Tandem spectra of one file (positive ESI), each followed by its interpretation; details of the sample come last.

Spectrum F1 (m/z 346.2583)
201.164,100 <C15H21+ (loss of C3H15NO5)>;219.174,97 <C15H23O+ (loss of C3H13NO4)>;251.200,88 <C16H27O2+ (loss of C2H9NO3)>;95.086,38 <C7H11+>;135.117,36 <C10H15+>;81.070,35 <C6H9+>;121.101,31 <C9H13+>;109.101,28 <C8H13+>;203.179,18 <C15H23+ (loss of C3H13NO5)>;221.190,15 <C15H25O+ (loss of C3H11NO4)>;265.180,15;137.096,15 <C9H13O+>;247.169,14 <C16H23O2+ (loss of C2H13NO3)>;123.117,14 <C9H15+>
Assignment: C18H36NO5+; most likely C18H32O5 as [M+NH4]+. No structure assigned. Confidence 0.99. Elutes at 10.3 min.

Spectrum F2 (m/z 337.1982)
337.199,100 <precursor>;95.086,17 <C7H11+>;81.070,13 <C6H9+>;109.102,13 <C8H13+>;319.227,11;121.101,10 <C9H13+>;107.086,9 <C8H11+>;123.117,9 <C9H15+>;319.263,7;135.117,7 <C10H15+>;93.070,7 <C7H9+>;147.117,7 <C11H15+ (loss of C6H15NaO5)>;305.211,6;83.086,6 <C6H11+>
Assignment: C17H30NaO5+; most likely C17H30O5 as [M+Na]+. No structure assigned. This ion alone may not settle the call. Confidence 0.91. Elutes at 10.3 min.

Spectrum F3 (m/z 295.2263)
277.216,100 <C18H29O2+ (loss of H2O)>;95.086,87 <C7H11+>;81.070,73 <C6H9+>;263.164,64;121.101,61 <C9H13+ (loss of C9H18O3)>;109.101,56 <C8H13+ (loss of C10H18O3)>;93.070,55 <C7H9+>;135.117,48 <C10H15+ (loss of C8H16O3)>;107.086,44 <C8H11+ (loss of C10H20O3)>;133.101,44 <C10H13+ (loss of C8H18O3)>;83.086,42 <C6H11+>;119.086,40 <C9H11+ (loss of C9H20O3)>;295.228,36 <precursor>;147.117,35 <C11H15+ (loss of C7H16O3)>
Assignment: The ion is C18H31O3+. Confidence 1.00. Elutes at 10.3 min.

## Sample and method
Source given for the study: environmental samples
MS platform: Q Exactive
Time: 20 h
Treatment: xenobiotic mix spike
Dose: 10 ng
Storage ph: 2
Setting: coastal seawater pier
Material: seawater extracted on PPL resin
Title: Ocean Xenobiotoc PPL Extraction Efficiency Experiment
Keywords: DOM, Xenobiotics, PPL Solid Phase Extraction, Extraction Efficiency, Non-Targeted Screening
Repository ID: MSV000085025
